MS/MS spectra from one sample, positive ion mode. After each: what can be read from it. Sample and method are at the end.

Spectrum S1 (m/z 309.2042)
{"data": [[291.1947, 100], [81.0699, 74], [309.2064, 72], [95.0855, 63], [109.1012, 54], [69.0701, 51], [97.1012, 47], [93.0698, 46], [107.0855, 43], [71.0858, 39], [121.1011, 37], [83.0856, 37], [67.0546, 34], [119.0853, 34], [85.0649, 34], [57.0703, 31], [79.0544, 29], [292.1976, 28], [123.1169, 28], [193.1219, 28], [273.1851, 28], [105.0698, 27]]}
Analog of FA 18:3;O; mass difference +13.9793, +O -H2. Formula C18H28O4, [M+H]+. Likely change: CH2 oxidized to a carbonyl. The scaffold is a hypothesis. tR 288 s.
Peak assignments: 309.2064: precursor | 291.1947: C18H27O3+ (H2O lost) | 193.1219: C12H17O2+ (C6H12O2 lost) | 123.1169: C9H15+ (C9H14O4 lost) | 119.0853: C9H11+ (C9H18O4 lost) | 109.1012: C8H13+ | 107.0855: C8H11+ | 105.0698: C8H9+ | 97.1012: C7H13+ | 95.0855: C7H11+ | 93.0698: C7H9+ | 85.0649: C5H9O+ | 83.0856: C6H11+ | 81.0699: C6H9+ | 79.0544: C6H7+ | 71.0858: C5H11+ | 69.0701: C5H9+ | 67.0546: C5H7+ | 57.0703: C4H9+

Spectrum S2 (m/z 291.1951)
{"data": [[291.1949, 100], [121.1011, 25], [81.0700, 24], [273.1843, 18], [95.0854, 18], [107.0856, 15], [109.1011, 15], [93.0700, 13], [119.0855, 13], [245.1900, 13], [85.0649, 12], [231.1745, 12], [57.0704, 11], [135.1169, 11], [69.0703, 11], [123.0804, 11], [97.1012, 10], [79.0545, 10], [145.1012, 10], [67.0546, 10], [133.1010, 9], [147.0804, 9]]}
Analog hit: FA 18:4 | [M+H]+ | delta +13.9793 | +O -H2. Ion C18H27O3+, neutral C18H26O3. Most simply CH2 oxidized to a carbonyl, position undetermined. The scaffold is a hypothesis. tR 293 s.
Peak assignments: 291.1949: precursor | 273.1843: C18H25O2+ (H2O lost) | 147.0804: C10H11O+ (C8H16O2 lost) | 145.1012: C11H13+ (C7H14O3 lost) | 135.1169: C10H15+ (C8H12O3 lost) | 123.0804: C8H11O+ (C10H16O2 lost) | 119.0855: C9H11+ (C9H16O3 lost) | 109.1011: C8H13+ (C10H14O3 lost) | 107.0856: C8H11+ (C10H16O3 lost) | 97.1012: C7H13+ (C11H14O3 lost) | 95.0854: C7H11+ (C11H16O3 lost) | 93.0700: C7H9+ (C11H18O3 lost) | 85.0649: C5H9O+ | 81.0700: C6H9+ | 79.0545: C6H7+ | 69.0703: C5H9+ | 67.0546: C5H7+ | 57.0704: C4H9+

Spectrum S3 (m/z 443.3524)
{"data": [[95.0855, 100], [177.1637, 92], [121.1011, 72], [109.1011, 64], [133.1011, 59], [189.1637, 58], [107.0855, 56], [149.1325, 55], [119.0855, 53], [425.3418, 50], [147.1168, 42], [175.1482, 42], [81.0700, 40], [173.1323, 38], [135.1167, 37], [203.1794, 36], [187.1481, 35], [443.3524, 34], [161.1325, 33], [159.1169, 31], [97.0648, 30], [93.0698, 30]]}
Likely formula C29H46O3 ([M+H]+, ion C29H47O3+). Confidence 0.87. tR 297 s.
Peak assignments: 443.3524: precursor | 425.3418: C29H45O2+ (H2O lost) | 203.1794: C15H23+ | 189.1637: C14H21+ | 187.1481: C14H19+ | 177.1637: C13H21+ | 175.1482: C13H19+ | 173.1323: C13H17+ | 161.1325: C12H17+ | 159.1169: C12H15+ | 149.1325: C11H17+ | 147.1168: C11H15+ | 135.1167: C10H15+ | 119.0855: C9H11+ | 109.1011: C8H13+ | 107.0855: C8H11+ | 97.0648: C6H9O+ | 95.0855: C7H11+ | 93.0698: C7H9+ | 81.0700: C6H9+

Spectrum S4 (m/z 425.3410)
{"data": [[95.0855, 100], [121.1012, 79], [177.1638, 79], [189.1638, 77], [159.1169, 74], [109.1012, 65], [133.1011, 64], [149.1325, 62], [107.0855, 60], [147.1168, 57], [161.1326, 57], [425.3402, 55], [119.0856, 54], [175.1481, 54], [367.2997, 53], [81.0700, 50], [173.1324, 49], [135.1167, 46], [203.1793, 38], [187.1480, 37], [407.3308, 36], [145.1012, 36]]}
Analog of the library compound (CC(=CCCC(C)C1CCC2(C)C3=CCC4C(C)(C)C(=O)CCC4(C)C3CCC12C)C(=O)O); mass difference -30.0106, -CH2O. Likely C29H44O2, observed as [M+H]+. The scaffold is a hypothesis. Possibly an in-source product of S3. tR 297 s.
Peak assignments: 425.3402: precursor | 407.3308: C29H43O+ (H2O lost) | 203.1793: C15H23+ | 189.1638: C14H21+ | 187.1480: C14H19+ | 177.1638: C13H21+ | 175.1481: C13H19+ | 173.1324: C13H17+ | 161.1326: C12H17+ | 159.1169: C12H15+ | 149.1325: C11H17+ | 147.1168: C11H15+ | 145.1012: C11H13+ | 135.1167: C10H15+ | 119.0856: C9H11+ | 109.1012: C8H13+ | 107.0855: C8H11+ | 95.0855: C7H11+ | 81.0700: C6H9+

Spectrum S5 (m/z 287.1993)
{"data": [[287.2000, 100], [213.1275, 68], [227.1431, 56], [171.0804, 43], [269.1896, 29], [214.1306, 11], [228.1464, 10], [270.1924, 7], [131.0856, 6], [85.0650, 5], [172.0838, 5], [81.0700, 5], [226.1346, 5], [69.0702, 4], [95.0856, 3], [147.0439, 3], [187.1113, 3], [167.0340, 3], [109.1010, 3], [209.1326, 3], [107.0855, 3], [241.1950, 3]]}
The ion is C19H27O2+. Possibly formed in the source. Confidence 1.00. tR 298 s.
Peak assignments: 287.2000: precursor | 269.1896: C19H25O+ (H2O lost) | 241.1950: C18H25+ (CH2O2 lost) | 227.1431: C16H19O+ (C3H8O lost) | 213.1275: C15H17O+ (C4H10O lost) | 209.1326: C16H17+ (C3H10O2 lost) | 187.1113: C13H15O+ (C6H12O lost) | 171.0804: C12H11O+ (C7H16O lost) | 147.0439: C9H7O2+ (C10H20 lost) | 131.0856: C10H11+ (C9H16O2 lost) | 109.1010: C8H13+ (C11H14O2 lost) | 107.0855: C8H11+ (C11H16O2 lost) | 95.0856: C7H11+ (C12H16O2 lost) | 85.0650: C5H9O+ | 81.0700: C6H9+ | 69.0702: C5H9+

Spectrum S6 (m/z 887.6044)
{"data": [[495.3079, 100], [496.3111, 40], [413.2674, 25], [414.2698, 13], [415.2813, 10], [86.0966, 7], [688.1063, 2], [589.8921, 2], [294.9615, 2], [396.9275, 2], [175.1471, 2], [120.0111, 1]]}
No annotation. tR 299 s.

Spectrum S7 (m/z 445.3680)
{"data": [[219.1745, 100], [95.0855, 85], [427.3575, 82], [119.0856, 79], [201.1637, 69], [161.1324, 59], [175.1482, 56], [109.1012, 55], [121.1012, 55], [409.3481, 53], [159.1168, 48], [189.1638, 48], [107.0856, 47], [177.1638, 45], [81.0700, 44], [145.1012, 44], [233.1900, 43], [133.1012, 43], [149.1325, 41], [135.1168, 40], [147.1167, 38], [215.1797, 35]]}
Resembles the [M+H]+ spectrum of Allobetulin (CC1(C)CCC23CCC4(C)C(CCC5C6(C)CCC(O)C(C)(C)C6CCC54C)C2C1OC3, m/z 443.3884); the precursor differs by +O -CH2. Formula C29H48O3, [M+H]+. The link is tentative. tR 300 s.
Peak assignments: 427.3575: C29H47O2+ (H2O lost) | 409.3481: C29H45O+ (2 H2O lost) | 233.1900: C16H25O+ | 219.1745: C15H23O+ | 215.1797: C16H23+ | 201.1637: C15H21+ | 189.1638: C14H21+ | 177.1638: C13H21+ | 175.1482: C13H19+ | 161.1324: C12H17+ | 159.1168: C12H15+ | 149.1325: C11H17+ | 147.1167: C11H15+ | 145.1012: C11H13+ | 135.1168: C10H15+ | 119.0856: C9H11+ | 109.1012: C8H13+ | 107.0856: C8H11+ | 95.0855: C7H11+ | 81.0700: C6H9+

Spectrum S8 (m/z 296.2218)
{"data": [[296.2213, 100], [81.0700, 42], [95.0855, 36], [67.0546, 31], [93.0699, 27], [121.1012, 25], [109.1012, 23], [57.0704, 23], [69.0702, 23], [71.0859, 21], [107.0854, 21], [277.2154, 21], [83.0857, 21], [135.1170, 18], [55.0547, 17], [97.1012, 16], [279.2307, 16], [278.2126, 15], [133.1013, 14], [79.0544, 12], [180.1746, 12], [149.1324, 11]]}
Ion formula probably C17H30NO3+. Confidence 0.80. tR 300 s.
Peak assignments: 296.2213: precursor | 278.2126: C17H28NO2+ (H2O lost) | 180.1746: C12H22N+ (C5H8O3 lost) | 149.1324: C11H17+ (C6H13NO3 lost) | 135.1170: C10H15+ (C7H15NO3 lost) | 109.1012: C8H13+ (C9H17NO3 lost) | 107.0854: C8H11+ (C9H19NO3 lost) | 97.1012: C7H13+ (C10H17NO3 lost) | 95.0855: C7H11+ | 93.0699: C7H9+ | 83.0857: C6H11+ | 81.0700: C6H9+ | 79.0544: C6H7+ | 71.0859: C5H11+ | 69.0702: C5H9+ | 67.0546: C5H7+ | 57.0704: C4H9+ | 55.0547: C4H7+

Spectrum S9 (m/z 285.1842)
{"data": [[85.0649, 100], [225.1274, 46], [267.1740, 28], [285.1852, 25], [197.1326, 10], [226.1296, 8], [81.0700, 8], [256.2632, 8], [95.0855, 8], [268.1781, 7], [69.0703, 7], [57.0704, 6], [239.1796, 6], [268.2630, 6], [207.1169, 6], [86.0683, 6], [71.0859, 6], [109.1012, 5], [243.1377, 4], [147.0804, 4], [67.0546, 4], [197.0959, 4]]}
The ion is C19H25O2+. Confidence 1.00. tR 301 s.
Peak assignments: 285.1852: precursor | 267.1740: C19H23O+ (H2O lost) | 243.1377: C16H19O2+ (C3H6 lost) | 239.1796: C18H23+ (CH2O2 lost) | 225.1274: C16H17O+ (C3H8O lost) | 207.1169: C16H15+ (C3H10O2 lost) | 197.1326: C15H17+ (C4H8O2 lost) | 197.0959: C14H13O+ (C5H12O lost) | 147.0804: C10H11O+ (C9H14O lost) | 109.1012: C8H13+ (C11H12O2 lost) | 95.0855: C7H11+ (C12H14O2 lost) | 85.0649: C5H9O+ | 81.0700: C6H9+ | 71.0859: C5H11+ | 69.0703: C5H9+ | 67.0546: C5H7+ | 57.0704: C4H9+

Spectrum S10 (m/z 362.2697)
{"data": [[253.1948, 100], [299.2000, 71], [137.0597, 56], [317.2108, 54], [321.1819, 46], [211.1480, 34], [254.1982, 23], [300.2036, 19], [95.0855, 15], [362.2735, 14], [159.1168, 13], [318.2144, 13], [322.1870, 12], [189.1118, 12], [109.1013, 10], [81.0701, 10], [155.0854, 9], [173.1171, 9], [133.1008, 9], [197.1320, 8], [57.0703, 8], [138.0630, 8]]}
Likely formula C22H32O3 ([M+NH4]+, ion C22H36NO3+). Class: Prenol lipids. Confidence 0.96. tR 303 s.
Peak assignments: 317.2108: C20H29O3+ (C2H7N lost) | 299.2000: C20H27O2+ (C2H9NO lost) | 253.1948: C19H25+ (C3H11NO3 lost) | 197.1320: C15H17+ (C7H19NO3 lost) | 173.1171: C9H17O3+ (C13H19N lost) | 159.1168: C12H15+ | 155.0854: C12H11+ | 137.0597: C8H9O2+ | 109.1013: C8H13+ | 95.0855: C7H11+ | 81.0701: C6H9+ | 57.0703: C4H9+
Structure candidates for C22H32O3 [M+NH4]+, most likely first: 7beta-ethoxycallitirisic acid, CCOC1CC2C(C)(C(=O)O)CCCC2(C)c2ccc(C(C)C)cc21: 0.23 | CCOC(=O)C1(C)CCCC2(C)c3ccc(C(C)C)cc3C(O)CC12: 0.07 | something else: 0.70

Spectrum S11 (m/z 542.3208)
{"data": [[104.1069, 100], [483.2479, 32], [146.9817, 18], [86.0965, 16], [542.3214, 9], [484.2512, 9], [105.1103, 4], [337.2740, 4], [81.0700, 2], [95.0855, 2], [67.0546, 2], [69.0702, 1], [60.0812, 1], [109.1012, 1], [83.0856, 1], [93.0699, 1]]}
The ion is C26H50NNaO7P+. Class: Glycerophospholipids. Confidence 0.97. tR 304 s.
Peak assignments: 542.3214: precursor | 483.2479: C23H41NaO7P+ (C3H9N lost) | 146.9817: C2H5NaO4P+ | 104.1069: C5H14NO+ | 86.0965: C5H12N+

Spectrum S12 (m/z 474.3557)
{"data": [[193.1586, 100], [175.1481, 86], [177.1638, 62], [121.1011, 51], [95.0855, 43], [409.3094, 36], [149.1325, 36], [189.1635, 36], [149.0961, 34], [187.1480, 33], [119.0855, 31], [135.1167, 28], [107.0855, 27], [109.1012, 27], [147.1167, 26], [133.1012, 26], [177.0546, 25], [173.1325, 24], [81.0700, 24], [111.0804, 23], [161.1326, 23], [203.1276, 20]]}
Likely formula C29H44O4 ([M+NH4]+, ion C29H48NO4+). Confidence 0.96. tR 307 s.
Peak assignments: 409.3094: C28H41O2+ (CH7NO2 lost) | 203.1276: C10H19O4+ | 193.1586: C13H21O+ | 189.1635: C14H21+ | 187.1480: C14H19+ | 177.1638: C13H21+ | 177.0546: C10H9O3+ | 175.1481: C13H19+ | 173.1325: C13H17+ | 161.1326: C12H17+ | 149.1325: C11H17+ | 149.0961: C10H13O+ | 147.1167: C11H15+ | 135.1167: C10H15+ | 119.0855: C9H11+ | 111.0804: C7H11O+ | 109.1012: C8H13+ | 107.0855: C8H11+ | 95.0855: C7H11+ | 81.0700: C6H9+

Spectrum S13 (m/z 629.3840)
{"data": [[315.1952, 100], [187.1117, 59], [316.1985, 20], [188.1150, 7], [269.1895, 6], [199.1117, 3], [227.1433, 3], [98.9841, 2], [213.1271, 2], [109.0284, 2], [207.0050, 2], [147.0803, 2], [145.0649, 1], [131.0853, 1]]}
The ion is C40H53O6+. Class: Prenol lipids. Confidence 0.96. tR 307 s.
Peak assignments: 315.1952: C20H27O3+ | 269.1895: C19H25O+ | 187.1117: C13H15O+

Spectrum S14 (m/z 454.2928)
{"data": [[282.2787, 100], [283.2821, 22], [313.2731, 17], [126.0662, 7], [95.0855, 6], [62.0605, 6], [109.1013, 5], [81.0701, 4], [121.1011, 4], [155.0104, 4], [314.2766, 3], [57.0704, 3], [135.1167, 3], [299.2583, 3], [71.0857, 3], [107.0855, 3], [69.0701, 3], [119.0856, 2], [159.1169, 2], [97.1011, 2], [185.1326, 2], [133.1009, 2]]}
Level 3: C21H44NO7P | [M+H]+ | LPE 16:0 or isomer. Compound class: lysophosphatidylethanolamine. tR 309 s.
Peak assignments: 313.2731: C19H37O3+ (C2H8NO4P lost) | 282.2787: C18H36NO+ (C3H9O6P lost) | 159.1169: C12H15+ | 155.0104: C3H8O5P+ | 135.1167: C10H15+ | 119.0856: C9H11+ | 109.1013: C8H13+ | 107.0855: C8H11+ | 97.1011: C7H13+ | 95.0855: C7H11+ | 81.0701: C6H9+ | 71.0857: C5H11+ | 69.0701: C5H9+ | 62.0605: C2H8NO+ | 57.0704: C4H9+

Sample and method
Source: Mus musculus
MS platform: Q Exactive
Study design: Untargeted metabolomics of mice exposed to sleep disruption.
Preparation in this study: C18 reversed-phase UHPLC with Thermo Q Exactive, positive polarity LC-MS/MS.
Run details: treatment: sleep disruption (group not specified); method: C18 reversed-phase UHPLC, positive mode, Q Exactive; strain: C57BL/6N
Project: ONR MouseStudy
Keywords: Sleep disruption
MassIVE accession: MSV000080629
